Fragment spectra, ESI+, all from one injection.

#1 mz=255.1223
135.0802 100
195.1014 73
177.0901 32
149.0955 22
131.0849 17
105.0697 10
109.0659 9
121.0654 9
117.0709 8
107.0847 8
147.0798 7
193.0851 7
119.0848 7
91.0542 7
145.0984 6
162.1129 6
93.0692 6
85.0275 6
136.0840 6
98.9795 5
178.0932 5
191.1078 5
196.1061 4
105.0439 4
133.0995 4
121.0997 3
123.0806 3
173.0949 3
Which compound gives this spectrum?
C13H19O5+; most likely C13H18O5 as [M+H]+. No structure assigned. It comes off at 4.3 min.
Peak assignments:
  85.0275: C4H5O2+
  91.0542: C7H7+
  93.0692: C7H9+
  105.0697: C8H9+
  107.0847: C8H11+
  119.0848: C9H11+
  121.0654: C8H9O+
  131.0849: C10H11+
  135.0802: C9H11O+
  147.0798: C10H11O+
  149.0955: C10H13O+
  177.0901: C11H13O2+
  193.0851: C11H13O3+
  195.1014: C11H15O3+
Ranked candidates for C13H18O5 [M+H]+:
  3,4-dimethyl-5-carboxyethyl-2-furanbutanoic acid, Cc1c(CCCC(=O)O)oc(CCC(=O)O)c1C: 0.26
  4-methyl-5-carboxyethyl-2-furanpentanoic acid, Cc1cc(CCCCC(=O)O)oc1CCC(=O)O: 0.11
  CC1CCC2CC(=O)OC3OC4CCC1C23OO4: 0.09
  CC12CCC3CCCC4CC(=O)OC(O1)C34OO2: 0.05
  CC12OCCC3(CCCC4CC(=O)OCC43O1)O2: 0.04
  none of these: 0.45

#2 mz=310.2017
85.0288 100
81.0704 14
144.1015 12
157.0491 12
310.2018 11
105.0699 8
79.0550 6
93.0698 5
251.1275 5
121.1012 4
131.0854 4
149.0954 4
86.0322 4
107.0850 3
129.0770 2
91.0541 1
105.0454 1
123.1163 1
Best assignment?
CAR 10:3, C17H27NO4, [M+H]+; acylcarnitine by its class-specific fragments. It comes off at 4.0 min.
Peak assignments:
  79.0550: C6H7+
  81.0704: C6H9+
  85.0288: C4H5O2+
  93.0698: C7H9+
  105.0699: C8H9+
  121.1012: C9H13+
  131.0854: C10H11+
  144.1015: C7H14NO2+
  157.0491: C7H9O4+
  251.1275: C14H19O4+
  310.2018: C17H28NO4+ precursor

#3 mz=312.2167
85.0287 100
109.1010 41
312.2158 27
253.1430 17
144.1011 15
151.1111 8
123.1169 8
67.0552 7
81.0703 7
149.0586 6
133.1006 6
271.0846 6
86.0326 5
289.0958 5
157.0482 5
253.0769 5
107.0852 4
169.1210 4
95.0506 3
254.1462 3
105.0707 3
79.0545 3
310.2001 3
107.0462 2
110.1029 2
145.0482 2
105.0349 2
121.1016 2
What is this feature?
Lipid: CAR 10:2 (C17H29NO4, [M+H]+). It comes off at 4.2 min.
Peak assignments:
  67.0552: C5H7+
  81.0703: C6H9+
  85.0287: C4H5O2+
  109.1010: C8H13+
  123.1169: C9H15+
  133.1006: C10H13+
  144.1011: C7H14NO2+
  149.0586: C9H9O2+
  151.1111: C10H15O+
  157.0482: C7H9O4+
  253.1430: C14H21O4+
  312.2158: C17H30NO4+ precursor

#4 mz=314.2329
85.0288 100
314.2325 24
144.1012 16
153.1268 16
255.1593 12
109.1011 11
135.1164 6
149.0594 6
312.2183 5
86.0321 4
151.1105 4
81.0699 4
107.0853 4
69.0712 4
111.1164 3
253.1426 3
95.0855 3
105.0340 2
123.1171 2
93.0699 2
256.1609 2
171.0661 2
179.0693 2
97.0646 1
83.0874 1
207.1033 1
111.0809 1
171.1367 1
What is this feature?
[M+H]+ of CAR 10:1, C17H31NO4 (rule-based lipid annotation). It comes off at 4.4 min.
Peak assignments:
  81.0699: C6H9+
  85.0288: C4H5O2+
  109.1011: C8H13+
  135.1164: C10H15+
  144.1012: C7H14NO2+
  149.0594: C9H9O2+
  151.1105: C10H15O+
  153.1268: C10H17O+
  255.1593: C14H23O4+
  314.2325: C17H32NO4+ precursor

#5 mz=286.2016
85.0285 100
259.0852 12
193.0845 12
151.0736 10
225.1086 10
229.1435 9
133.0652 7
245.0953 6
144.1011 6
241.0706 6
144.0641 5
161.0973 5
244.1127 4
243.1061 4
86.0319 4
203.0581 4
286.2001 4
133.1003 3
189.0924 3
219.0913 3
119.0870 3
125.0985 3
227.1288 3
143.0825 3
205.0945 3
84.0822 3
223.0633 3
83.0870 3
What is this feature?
CAR 8:1, C15H27NO4, [M+H]+; acylcarnitine by its class-specific fragments. The chain is known only by its carbons and double bonds. It comes off at 3.9 min.
Peak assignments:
  85.0285: C4H5O2+
  133.0652: C9H9O+
  144.0641: C6H10NO3+
  144.1011: C7H14NO2+
  229.1435: C12H21O4+
  286.2001: C15H28NO4+ precursor

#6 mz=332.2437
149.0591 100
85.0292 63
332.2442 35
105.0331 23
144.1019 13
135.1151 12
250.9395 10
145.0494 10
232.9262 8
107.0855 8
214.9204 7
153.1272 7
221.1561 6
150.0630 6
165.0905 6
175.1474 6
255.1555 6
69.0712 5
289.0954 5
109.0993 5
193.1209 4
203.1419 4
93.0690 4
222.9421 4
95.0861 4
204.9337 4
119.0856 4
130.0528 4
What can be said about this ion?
Fragments are those of a acylcarnitine. Mass fits CAR 10:0;O, C17H33NO5, as [M+H]+. Only the carbons, unsaturation and extra oxygens of the chain are known. It comes off at 4.2 min.
Peak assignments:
  85.0292: C4H5O2+
  93.0690: C7H9+
  105.0331: C7H5O+
  107.0855: C8H11+
  144.1019: C7H14NO2+
  145.0494: C6H9O4+
  149.0591: C9H9O2+
  153.1272: C10H17O+
  165.0905: C10H13O2+
  175.1474: C13H19+
  203.1419: C14H19O+
  332.2442: C17H34NO5+ precursor

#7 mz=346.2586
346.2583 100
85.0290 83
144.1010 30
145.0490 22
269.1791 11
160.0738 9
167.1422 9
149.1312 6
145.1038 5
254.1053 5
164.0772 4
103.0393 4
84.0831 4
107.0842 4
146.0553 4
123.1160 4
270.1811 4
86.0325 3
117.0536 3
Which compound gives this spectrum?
Level 3: CAR 11:0;O | C18H35NO5 | [M+H]+. Only the carbons, unsaturation and extra oxygens of the chain are known. It comes off at 4.4 min.
Peak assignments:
  85.0290: C4H5O2+
  103.0393: C4H7O3+
  107.0842: C8H11+
  117.0536: C5H9O3+
  123.1160: C9H15+
  144.1010: C7H14NO2+
  145.0490: C6H9O4+
  149.1312: C11H17+
  167.1422: C11H19O+
  346.2583: C18H36NO5+ precursor

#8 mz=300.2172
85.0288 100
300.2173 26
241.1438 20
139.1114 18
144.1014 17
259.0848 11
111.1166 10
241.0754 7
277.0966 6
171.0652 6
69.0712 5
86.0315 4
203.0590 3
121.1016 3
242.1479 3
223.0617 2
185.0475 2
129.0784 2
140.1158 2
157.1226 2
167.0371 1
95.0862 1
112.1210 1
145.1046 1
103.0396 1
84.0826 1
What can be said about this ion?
[M+H]+ of CAR 9:1, C16H29NO4 (rule-based lipid annotation). It comes off at 4.0 min.
Peak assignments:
  85.0288: C4H5O2+
  111.1166: C8H15+
  139.1114: C9H15O+
  144.1014: C7H14NO2+
  171.0652: C8H11O4+
  241.1438: C13H21O4+
  300.2173: C16H30NO4+ precursor

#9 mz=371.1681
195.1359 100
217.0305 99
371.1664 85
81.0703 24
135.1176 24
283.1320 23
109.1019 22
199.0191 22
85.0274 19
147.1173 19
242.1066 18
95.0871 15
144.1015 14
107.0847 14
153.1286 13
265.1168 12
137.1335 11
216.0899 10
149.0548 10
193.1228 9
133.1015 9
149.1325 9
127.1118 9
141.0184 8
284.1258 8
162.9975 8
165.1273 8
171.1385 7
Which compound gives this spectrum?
C16H28NaO8+; most likely C16H28O8 as [M+Na]+. No structure assigned. It comes off at 3.8 min.
Peak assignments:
  81.0703: C6H9+
  85.0274: C4H5O2+
  107.0847: C8H11+
  109.1019: C8H13+
  127.1118: C8H15O+
  133.1015: C10H13+
  135.1176: C10H15+
  141.0184: C6H5O4+
  147.1173: C11H15+
  149.1325: C11H17+
  165.1273: C11H17O+
  171.1385: C10H19O2+
  193.1228: C12H17O2+
  195.1359: C10H20NaO2+
  217.0305: C6H10NaO7+
  371.1664: C16H28NaO8+ precursor

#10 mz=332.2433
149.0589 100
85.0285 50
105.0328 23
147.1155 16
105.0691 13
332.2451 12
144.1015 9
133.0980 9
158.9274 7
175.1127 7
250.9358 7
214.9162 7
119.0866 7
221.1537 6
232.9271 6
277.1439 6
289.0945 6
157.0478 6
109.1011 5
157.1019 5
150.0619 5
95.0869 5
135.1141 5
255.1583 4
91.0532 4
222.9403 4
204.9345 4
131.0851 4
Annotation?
Lipid: CAR 10:0;O (C17H33NO5, [M+H]+). It comes off at 4.2 min.
Peak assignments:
  85.0285: C4H5O2+
  91.0532: C7H7+
  105.0328: C7H5O+
  105.0691: C8H9+
  109.1011: C8H13+
  144.1015: C7H14NO2+
  147.1155: C11H15+
  149.0589: C9H9O2+
  157.1019: C12H13+
  221.1537: C14H21O2+
  255.1583: C14H23O4+
  332.2451: C17H34NO5+ precursor

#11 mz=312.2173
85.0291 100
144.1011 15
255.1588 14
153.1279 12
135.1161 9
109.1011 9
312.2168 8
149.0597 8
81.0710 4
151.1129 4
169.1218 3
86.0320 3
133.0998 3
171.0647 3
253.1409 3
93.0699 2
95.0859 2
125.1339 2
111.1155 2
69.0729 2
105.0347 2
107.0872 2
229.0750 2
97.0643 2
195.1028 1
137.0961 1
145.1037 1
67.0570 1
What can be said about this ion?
Lipid: CAR 10:2 (C17H29NO4, [M+H]+). It comes off at 4.3 min.
Peak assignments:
  85.0291: C4H5O2+
  109.1011: C8H13+
  135.1161: C10H15+
  144.1011: C7H14NO2+
  149.0597: C9H9O2+
  153.1279: C10H17O+
  255.1588: C14H23O4+
  312.2168: C17H30NO4+ precursor

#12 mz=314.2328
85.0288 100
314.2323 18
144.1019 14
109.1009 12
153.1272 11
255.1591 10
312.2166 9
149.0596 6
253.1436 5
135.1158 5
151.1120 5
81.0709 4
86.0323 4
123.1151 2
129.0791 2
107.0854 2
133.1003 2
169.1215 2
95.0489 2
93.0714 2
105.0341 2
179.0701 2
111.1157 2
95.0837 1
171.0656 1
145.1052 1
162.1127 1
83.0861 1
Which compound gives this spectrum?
acylcarnitine; CAR 10:1; C17H31NO4; [M+H]+. The chain is known only by its carbons and double bonds. It comes off at 4.4 min.
Peak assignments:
  85.0288: C4H5O2+
  109.1009: C8H13+
  135.1158: C10H15+
  144.1019: C7H14NO2+
  149.0596: C9H9O2+
  151.1120: C10H15O+
  153.1272: C10H17O+
  255.1591: C14H23O4+
  314.2323: C17H32NO4+ precursor

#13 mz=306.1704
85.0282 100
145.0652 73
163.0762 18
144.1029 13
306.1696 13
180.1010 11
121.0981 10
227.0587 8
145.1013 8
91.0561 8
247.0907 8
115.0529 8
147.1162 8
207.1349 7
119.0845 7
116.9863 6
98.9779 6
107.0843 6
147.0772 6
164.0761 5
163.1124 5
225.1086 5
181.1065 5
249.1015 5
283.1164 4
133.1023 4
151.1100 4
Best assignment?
The ion is C17H24NO4+. It comes off at 3.8 min.
Peak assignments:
  85.0282: C4H5O2+
  107.0843: C8H11+
  115.0529: C9H7+
  119.0845: C9H11+
  145.0652: C10H9O+
  145.1013: C11H13+
  147.1162: C11H15+
  163.0762: C10H11O2+
  163.1124: C11H15O+
  180.1010: C10H14NO2+
  306.1696: C17H24NO4+ precursor

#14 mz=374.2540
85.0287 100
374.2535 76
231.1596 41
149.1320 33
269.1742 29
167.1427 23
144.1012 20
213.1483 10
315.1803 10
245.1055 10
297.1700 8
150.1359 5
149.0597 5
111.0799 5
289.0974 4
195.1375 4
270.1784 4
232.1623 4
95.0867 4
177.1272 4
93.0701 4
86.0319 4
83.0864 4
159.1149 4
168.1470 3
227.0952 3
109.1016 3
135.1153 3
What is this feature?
Lipid: CAR 12:1;O2 (C19H35NO6, [M+H]+). The places of the oxygens and of any double bond are not determined. It comes off at 4.1 min.
Peak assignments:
  85.0287: C4H5O2+
  111.0799: C7H11O+
  144.1012: C7H14NO2+
  149.0597: C9H9O2+
  149.1320: C11H17+
  167.1427: C11H19O+
  195.1375: C12H19O2+
  213.1483: C12H21O3+
  231.1596: C12H23O4+
  269.1742: C15H25O4+
  297.1700: C16H25O5+
  315.1803: C16H27O6+
  374.2535: C19H36NO6+ precursor

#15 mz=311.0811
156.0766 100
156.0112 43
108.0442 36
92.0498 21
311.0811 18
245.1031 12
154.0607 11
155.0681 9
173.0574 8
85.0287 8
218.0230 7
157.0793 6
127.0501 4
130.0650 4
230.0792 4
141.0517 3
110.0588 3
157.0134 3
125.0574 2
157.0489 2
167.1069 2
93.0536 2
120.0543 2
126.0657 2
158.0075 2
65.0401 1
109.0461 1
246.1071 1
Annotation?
[M+H]+, C12H14N4O4S, COc1cc(NS(=O)(=O)c2ccc(N)cc2)nc(OC)n1, Sulfadimethoxine [level 2] The isomer Sulfadoxine (COc1ncnc(NS(=O)(=O)c2ccc(N)cc2)c1OC) fits about as well. It comes off at 3.8 min.
Peak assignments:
  92.0498: C6H6N+
  108.0442: C6H6NO+
  110.0588: C6H8NO+
  126.0657: C5H8N3O+
  127.0501: C5H7N2O2+
  154.0607: C6H8N3O2+
  156.0112: C6H6NO2S+
  156.0766: C6H10N3O2+
  218.0230: C6H8N3O4S+
  245.1031: C12H13N4O2+
  311.0811: C12H15N4O4S+ precursor

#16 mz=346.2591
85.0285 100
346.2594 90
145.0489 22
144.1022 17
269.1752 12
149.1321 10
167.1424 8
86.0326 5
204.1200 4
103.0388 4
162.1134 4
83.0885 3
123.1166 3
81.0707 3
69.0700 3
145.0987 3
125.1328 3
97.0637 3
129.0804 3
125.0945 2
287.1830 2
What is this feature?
CAR 11:0;O, C18H35NO5, [M+H]+; acylcarnitine by its class-specific fragments. It comes off at 4.4 min.
Peak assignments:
  85.0285: C4H5O2+
  103.0388: C4H7O3+
  144.1022: C7H14NO2+
  145.0489: C6H9O4+
  149.1321: C11H17+
  167.1424: C11H19O+
  269.1752: C15H25O4+
  346.2594: C18H36NO5+ precursor

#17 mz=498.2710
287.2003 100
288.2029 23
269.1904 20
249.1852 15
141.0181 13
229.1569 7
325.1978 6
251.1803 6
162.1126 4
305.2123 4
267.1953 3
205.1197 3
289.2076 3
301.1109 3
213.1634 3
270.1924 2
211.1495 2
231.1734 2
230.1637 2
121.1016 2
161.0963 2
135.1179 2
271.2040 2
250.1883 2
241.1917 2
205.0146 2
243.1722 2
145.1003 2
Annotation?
C25H40NO9+; most likely C25H36O9 as [M+NH4]+. No structure assigned. It comes off at 4.2 min.
Peak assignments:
  141.0181: C6H5O4+
  162.1126: C7H16NO3+
  229.1569: C16H21O+
  249.1852: C16H25O2+
  251.1803: C19H23+
  269.1904: C19H25O+
  287.2003: C19H27O2+
  325.1978: C18H29O5+
Ranked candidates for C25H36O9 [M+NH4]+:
  11-Oxo-androsterone glucuronide, CC12CC(=O)C3C(CCC4CC(OC5OC(C(=O)O)C(O)C(O)C5O)CCC43C)C1CCC2=O: 0.14
  none of these: 0.86

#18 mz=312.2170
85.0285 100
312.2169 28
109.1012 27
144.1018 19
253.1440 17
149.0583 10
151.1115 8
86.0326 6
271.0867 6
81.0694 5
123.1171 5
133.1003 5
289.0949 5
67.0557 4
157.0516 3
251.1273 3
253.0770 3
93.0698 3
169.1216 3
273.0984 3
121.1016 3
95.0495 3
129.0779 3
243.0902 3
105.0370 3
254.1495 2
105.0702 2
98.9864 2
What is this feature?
Lipid: CAR 10:2 (C17H29NO4, [M+H]+). It comes off at 4.3 min.
Peak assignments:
  81.0694: C6H9+
  85.0285: C4H5O2+
  109.1012: C8H13+
  123.1171: C9H15+
  133.1003: C10H13+
  144.1018: C7H14NO2+
  149.0583: C9H9O2+
  151.1115: C10H15O+
  253.1440: C14H21O4+
  312.2169: C17H30NO4+ precursor

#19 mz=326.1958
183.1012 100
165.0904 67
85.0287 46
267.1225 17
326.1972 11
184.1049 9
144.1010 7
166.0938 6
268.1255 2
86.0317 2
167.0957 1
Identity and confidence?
Lipid: CAR 10:3;O (C17H27NO5, [M+H]+). It comes off at 4.2 min.
Peak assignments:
  85.0287: C4H5O2+
  144.1010: C7H14NO2+
  165.0904: C10H13O2+
  183.1012: C10H15O3+
  267.1225: C14H19O5+
  326.1972: C17H28NO5+ precursor

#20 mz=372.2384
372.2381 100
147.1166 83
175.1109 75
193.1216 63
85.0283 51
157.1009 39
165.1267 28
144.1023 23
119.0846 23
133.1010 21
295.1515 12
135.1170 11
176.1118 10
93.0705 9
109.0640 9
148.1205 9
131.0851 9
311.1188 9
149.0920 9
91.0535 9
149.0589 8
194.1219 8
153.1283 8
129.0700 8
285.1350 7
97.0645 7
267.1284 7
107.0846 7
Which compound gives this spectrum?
Level 3: CAR 12:2;O2 | C19H33NO6 | [M+H]+. It comes off at 3.9 min.
Peak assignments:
  85.0283: C4H5O2+
  91.0535: C7H7+
  93.0705: C7H9+
  97.0645: C6H9O+
  107.0846: C8H11+
  109.0640: C7H9O+
  119.0846: C9H11+
  129.0700: C10H9+
  131.0851: C10H11+
  133.1010: C10H13+
  135.1170: C10H15+
  144.1023: C7H14NO2+
  147.1166: C11H15+
  149.0589: C9H9O2+
  157.1009: C12H13+
  165.1267: C11H17O+
  175.1109: C12H15O+
  193.1216: C12H17O2+
  295.1515: C16H23O5+
  372.2381: C19H34NO6+ precursor

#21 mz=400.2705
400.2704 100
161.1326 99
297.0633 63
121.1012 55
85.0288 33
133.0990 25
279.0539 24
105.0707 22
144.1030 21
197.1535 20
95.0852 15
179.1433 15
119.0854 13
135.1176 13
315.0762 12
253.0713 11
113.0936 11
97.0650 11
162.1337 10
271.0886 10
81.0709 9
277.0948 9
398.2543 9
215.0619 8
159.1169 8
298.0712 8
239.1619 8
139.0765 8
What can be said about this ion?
The ion is C21H38NO6+. It comes off at 4.0 min.
Peak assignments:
  85.0288: C4H5O2+
  95.0852: C7H11+
  97.0650: C6H9O+
  105.0707: C8H9+
  119.0854: C9H11+
  121.1012: C9H13+
  135.1176: C10H15+
  159.1169: C12H15+
  161.1326: C12H17+
  179.1433: C12H19O+
  197.1535: C12H21O2+
  239.1619: C14H23O3+
  400.2704: C21H38NO6+ precursor

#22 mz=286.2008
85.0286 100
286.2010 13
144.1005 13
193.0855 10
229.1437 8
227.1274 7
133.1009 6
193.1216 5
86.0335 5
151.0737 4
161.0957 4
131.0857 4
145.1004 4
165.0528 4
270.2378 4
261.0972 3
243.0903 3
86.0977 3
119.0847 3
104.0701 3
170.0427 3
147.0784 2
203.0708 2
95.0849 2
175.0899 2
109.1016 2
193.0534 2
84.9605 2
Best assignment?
CAR 8:1, C15H27NO4, [M+H]+; acylcarnitine by its class-specific fragments. It comes off at 3.9 min.
Peak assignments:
  85.0286: C4H5O2+
  133.1009: C10H13+
  144.1005: C7H14NO2+
  193.1216: C12H17O2+
  227.1274: C12H19O4+
  229.1437: C12H21O4+
  286.2010: C15H28NO4+ precursor

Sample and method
Organism: Homo sapiens
Mass spectrometer: impact
Preparation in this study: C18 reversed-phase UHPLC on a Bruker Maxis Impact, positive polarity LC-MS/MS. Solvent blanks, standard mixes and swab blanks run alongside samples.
Material: Urine
Clinical group: type 1 diabetes
Method: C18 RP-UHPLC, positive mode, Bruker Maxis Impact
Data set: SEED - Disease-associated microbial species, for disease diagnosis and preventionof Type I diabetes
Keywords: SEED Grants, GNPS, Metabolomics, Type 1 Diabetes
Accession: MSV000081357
